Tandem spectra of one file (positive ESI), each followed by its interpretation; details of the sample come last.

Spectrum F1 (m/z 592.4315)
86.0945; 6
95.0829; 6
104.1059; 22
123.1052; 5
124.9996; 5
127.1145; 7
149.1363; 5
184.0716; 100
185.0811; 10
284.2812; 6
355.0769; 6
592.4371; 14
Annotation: Level 3: LPC 23:1 | C31H62NO7P | [M+H]+. It comes off at 532 s.
Annotated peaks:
  m/z 592.4371 precursor
  m/z 185.0811 C9H13O4+
  m/z 124.9996 C2H6O4P+
  m/z 104.1059 C5H14NO+

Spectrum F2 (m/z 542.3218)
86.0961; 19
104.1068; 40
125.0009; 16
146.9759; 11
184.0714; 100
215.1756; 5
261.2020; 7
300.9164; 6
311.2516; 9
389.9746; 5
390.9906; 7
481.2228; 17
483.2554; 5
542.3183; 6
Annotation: lysophosphatidylcholine; LPC 20:5; C28H48NO7P; [M+H]+. The chain is known only by its carbons and double bonds. It comes off at 372 s.
Annotated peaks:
  m/z 542.3183 precursor
  m/z 104.1068 C5H14NO+
  m/z 86.0961 C5H12N+

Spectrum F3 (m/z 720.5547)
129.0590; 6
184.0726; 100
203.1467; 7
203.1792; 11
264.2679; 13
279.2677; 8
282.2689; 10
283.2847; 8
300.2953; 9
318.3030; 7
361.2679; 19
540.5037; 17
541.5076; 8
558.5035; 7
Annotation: [M+H]+ of PC 31:0, C39H78NO8P (rule-based lipid annotation). Sum composition; the individual chains are not resolved. It comes off at 567 s.
Annotated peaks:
  m/z 558.5035 C33H69NO3P+
  m/z 279.2677 C19H35O+
  m/z 264.2679 C18H34N+
  m/z 203.1792 C15H23+

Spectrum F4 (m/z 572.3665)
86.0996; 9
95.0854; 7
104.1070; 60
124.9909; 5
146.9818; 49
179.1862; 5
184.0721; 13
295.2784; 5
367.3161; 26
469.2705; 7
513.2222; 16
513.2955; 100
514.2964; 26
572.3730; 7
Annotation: C28H56NNaO7P+; most likely C28H56NO7P as [M+Na]+. No structure assigned. Likely class: Glycerophospholipids. It comes off at 448 s.
Annotated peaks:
  m/z 572.3730 precursor
  m/z 513.2955 C25H47NaO7P+ (loss of C3H9N)
  m/z 367.3161 C21H44NaO3+
  m/z 146.9818 C2H5NaO4P+
  m/z 104.1070 C5H14NO+
  m/z 95.0854 C7H11+

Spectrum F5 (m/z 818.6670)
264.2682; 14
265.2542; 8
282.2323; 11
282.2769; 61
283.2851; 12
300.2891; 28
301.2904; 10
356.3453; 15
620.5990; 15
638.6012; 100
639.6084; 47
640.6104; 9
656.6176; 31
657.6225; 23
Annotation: C46H92NO10+; most likely C46H91NO10 as [M+H]+. No structure assigned. It comes off at 619 s.
Annotated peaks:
  m/z 656.6176 C40H82NO5+
  m/z 639.6084 C44H79O2+
  m/z 638.6012 C44H78O2+•
  m/z 620.5990 C40H78NO3+
  m/z 356.3453 C26H44+•
  m/z 300.2891 C18H38NO2+
  m/z 282.2769 C18H36NO+
  m/z 282.2323 C21H30+•
  m/z 264.2682 C18H34N+

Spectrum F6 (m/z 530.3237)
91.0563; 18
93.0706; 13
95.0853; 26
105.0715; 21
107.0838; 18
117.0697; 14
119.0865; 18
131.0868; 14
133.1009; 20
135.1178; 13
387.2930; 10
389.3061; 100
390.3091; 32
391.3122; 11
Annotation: Ion formula C27H49NO7P+; adduct and structure open. Likely class: Glycerophospholipids. It comes off at 800 s.
Annotated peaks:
  m/z 389.3061 C25H41O3+
  m/z 133.1009 C10H13+
  m/z 117.0697 C9H9+
  m/z 95.0853 C7H11+
  m/z 93.0706 C7H9+

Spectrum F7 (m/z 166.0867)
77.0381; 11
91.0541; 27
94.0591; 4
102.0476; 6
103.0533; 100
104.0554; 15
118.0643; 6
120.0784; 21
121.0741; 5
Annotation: Ion formula C9H12NO2+; adduct and structure open. It comes off at 61 s.
Annotated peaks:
  m/z 118.0643 C8H8N+ (loss of CH4O2)
  m/z 103.0533 C8H7+ (loss of CH5NO2)
  m/z 91.0541 C7H7+ (loss of C2H5NO2)
  m/z 77.0381 C6H5+ (loss of C3H7NO2)

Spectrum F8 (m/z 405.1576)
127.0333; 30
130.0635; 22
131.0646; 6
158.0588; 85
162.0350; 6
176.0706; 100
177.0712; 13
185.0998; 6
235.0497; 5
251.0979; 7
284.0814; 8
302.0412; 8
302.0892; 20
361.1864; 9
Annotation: No confident match or formula. It comes off at 146 s.

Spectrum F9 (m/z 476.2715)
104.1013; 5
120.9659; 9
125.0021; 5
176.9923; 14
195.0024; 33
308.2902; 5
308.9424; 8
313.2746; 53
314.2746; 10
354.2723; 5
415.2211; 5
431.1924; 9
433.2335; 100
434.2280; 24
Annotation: Tentative: LPE 16:0 (C21H44NO7P, [M+Na]+). It comes off at 396 s.
Annotated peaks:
  m/z 433.2335 C19H39NaO7P+ (loss of C2H5N)
  m/z 415.2211 C19H37NaO6P+ (loss of C2H7NO)
  m/z 313.2746 C19H37O3+
  m/z 195.0024 C3H9NaO6P+
  m/z 176.9923 C3H7NaO5P+

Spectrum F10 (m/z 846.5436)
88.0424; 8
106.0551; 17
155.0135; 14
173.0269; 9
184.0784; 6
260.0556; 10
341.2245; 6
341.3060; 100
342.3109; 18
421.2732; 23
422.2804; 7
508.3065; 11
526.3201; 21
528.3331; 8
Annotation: Ion formula C44H81NO12P+; adduct and structure open. Likely class: Glycerophospholipids. It comes off at 421 s.
Annotated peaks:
  m/z 341.3060 C21H41O3+
  m/z 260.0556 C13H10NO5+

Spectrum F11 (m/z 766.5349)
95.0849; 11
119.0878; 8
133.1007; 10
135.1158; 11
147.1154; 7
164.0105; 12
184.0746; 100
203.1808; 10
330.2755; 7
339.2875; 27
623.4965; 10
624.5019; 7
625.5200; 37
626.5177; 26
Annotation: Ion formula C43H77NO8P+; adduct and structure open. It comes off at 792 s.
Annotated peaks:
  m/z 625.5200 C41H69O4+
  m/z 339.2875 C21H39O3+
  m/z 164.0105 C4H7NO4P+
  m/z 147.1154 C11H15+
  m/z 135.1158 C10H15+
  m/z 133.1007 C10H13+
  m/z 95.0849 C7H11+

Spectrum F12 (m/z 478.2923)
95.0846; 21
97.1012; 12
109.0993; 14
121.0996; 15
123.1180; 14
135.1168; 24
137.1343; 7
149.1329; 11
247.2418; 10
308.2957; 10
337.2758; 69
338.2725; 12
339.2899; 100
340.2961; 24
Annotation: Level 3: LPE 18:2 | C23H44NO7P | [M+H]+. Double-bond position and branching are not determined. It comes off at 797 s.
Annotated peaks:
  m/z 339.2899 C21H39O3+
  m/z 308.2957 C20H38NO+
  m/z 247.2418 C18H31+
  m/z 149.1329 C11H17+
  m/z 135.1168 C10H15+
  m/z 97.1012 C7H13+
  m/z 95.0846 C7H11+

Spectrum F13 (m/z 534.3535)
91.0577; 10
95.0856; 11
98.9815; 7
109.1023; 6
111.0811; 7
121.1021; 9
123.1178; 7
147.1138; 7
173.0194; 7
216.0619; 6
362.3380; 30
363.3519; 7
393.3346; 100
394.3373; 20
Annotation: lysophosphatidylethanolamine; LPE 22:2; C27H52NO7P; [M+H]+. It comes off at 452 s.
Annotated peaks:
  m/z 393.3346 C25H45O3+
  m/z 216.0619 C5H15NO6P+
  m/z 173.0194 C3H10O6P+
  m/z 123.1178 C9H15+
  m/z 121.1021 C9H13+
  m/z 111.0811 C7H11O+
  m/z 95.0856 C7H11+

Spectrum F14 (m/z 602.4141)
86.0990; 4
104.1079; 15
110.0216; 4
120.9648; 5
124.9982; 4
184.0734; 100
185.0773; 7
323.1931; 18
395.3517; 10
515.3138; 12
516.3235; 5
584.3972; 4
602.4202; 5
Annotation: Lipid: LPC 24:3 (C32H60NO7P, [M+H]+). Double-bond position and branching are not determined. It comes off at 475 s.
Annotated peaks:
  m/z 602.4202 precursor
  m/z 515.3138 C27H48O7P+ (loss of C5H13N)
  m/z 395.3517 C25H47O3+
  m/z 104.1079 C5H14NO+

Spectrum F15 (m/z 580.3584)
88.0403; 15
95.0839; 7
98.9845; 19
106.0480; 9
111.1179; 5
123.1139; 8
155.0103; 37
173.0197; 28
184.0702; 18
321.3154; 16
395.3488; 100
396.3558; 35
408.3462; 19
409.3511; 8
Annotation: C28H55NO9P+; most likely C28H54NO9P as [M+H]+. No structure assigned. It comes off at 467 s.
Annotated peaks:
  m/z 408.3462 C25H46NO3+
  m/z 395.3488 C25H47O3+
  m/z 321.3154 C22H41O+
  m/z 173.0197 C3H10O6P+
  m/z 155.0103 C3H8O5P+
  m/z 98.9845 H4O4P+
  m/z 88.0403 C3H6NO2+

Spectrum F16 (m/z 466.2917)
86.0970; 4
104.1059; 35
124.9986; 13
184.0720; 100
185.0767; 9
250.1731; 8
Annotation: [M+H]+ of LPC 14:1, C22H44NO7P (rule-based lipid annotation). It comes off at 342 s.
Annotated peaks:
  m/z 124.9986 C2H6O4P+
  m/z 104.1059 C5H14NO+
  m/z 86.0970 C5H12N+

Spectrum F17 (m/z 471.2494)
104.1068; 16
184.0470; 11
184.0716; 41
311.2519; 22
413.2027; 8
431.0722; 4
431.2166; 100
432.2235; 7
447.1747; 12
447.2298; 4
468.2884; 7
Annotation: No confident match or formula. It comes off at 372 s.

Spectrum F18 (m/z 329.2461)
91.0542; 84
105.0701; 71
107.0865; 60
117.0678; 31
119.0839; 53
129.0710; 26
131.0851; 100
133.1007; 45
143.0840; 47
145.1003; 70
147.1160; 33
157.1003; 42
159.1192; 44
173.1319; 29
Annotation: Ion formula C22H33O2+; adduct and structure open. It comes off at 484 s.
Annotated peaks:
  m/z 173.1319 C13H17+
  m/z 157.1003 C12H13+
  m/z 147.1160 C11H15+
  m/z 145.1003 C11H13+
  m/z 143.0840 C11H11+
  m/z 133.1007 C10H13+
  m/z 131.0851 C10H11+
  m/z 107.0865 C8H11+
  m/z 105.0701 C8H9+
  m/z 91.0542 C7H7+

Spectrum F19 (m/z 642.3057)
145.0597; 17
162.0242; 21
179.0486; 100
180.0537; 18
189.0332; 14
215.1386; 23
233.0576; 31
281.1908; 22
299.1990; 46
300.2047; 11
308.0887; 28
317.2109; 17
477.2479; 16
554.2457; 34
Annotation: C30H48N3O10S+; most likely C30H47N3O10S as [M+H]+. No structure assigned. Likely class: Carboxylic acids and derivatives. It comes off at 278 s.
Annotated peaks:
  m/z 554.2457 C30H38N2O6S+•
  m/z 317.2109 C20H29O3+
  m/z 299.1990 C20H27O2+
  m/z 215.1386 C10H19N2O3+
  m/z 162.0242 C8H6N2S+•
  m/z 145.0597 C5H9N2O3+
Structure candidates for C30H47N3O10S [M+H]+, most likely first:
  prostaglandin J2-S-(S)-glutathione, CCCCCC(O)C=CC1C(=O)CC(SCC(NC(=O)CCC(N)C(=O)O)C(=O)NCC(=O)O)C1CC=CCCCC(=O)O 28%
  prostaglandin A2-S-(R)-glutathione, CCCCCC(O)C=CC1C(SCC(NC(=O)CCC(N)C(=O)O)C(=O)NCC(=O)O)CC(=O)C1CC=CCCCC(=O)O 18%
  none of these 54%

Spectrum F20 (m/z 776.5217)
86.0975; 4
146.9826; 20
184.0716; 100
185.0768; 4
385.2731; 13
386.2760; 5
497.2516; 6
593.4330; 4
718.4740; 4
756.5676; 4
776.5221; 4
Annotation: C44H75NO8P+; most likely C44H74NO8P as [M+H]+. No structure assigned. Likely class: Glycerophospholipids. It comes off at 479 s.
Annotated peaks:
  m/z 776.5221 precursor
  m/z 718.4740 C41H69NO7P+ (loss of C3H6O)
  m/z 146.9826 C4H4O4P+
  m/z 86.0975 C5H12N+

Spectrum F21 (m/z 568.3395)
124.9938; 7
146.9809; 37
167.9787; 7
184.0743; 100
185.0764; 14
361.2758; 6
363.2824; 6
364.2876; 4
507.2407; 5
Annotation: Ion formula C30H51NO7P+; adduct and structure open. Likely class: Glycerophospholipids. It comes off at 800 s.
Annotated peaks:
  m/z 361.2758 C23H37O3+

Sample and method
Organism or sample type: Mus musculus
Acquired on: maXis
Method: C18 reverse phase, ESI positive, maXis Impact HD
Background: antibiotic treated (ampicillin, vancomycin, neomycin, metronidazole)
Health: healthy
Extract: methanol-water (7:3)
Treatment: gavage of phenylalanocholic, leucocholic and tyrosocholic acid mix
Material: colon
Dataset: Antibiotic Mice All Tissue
Repository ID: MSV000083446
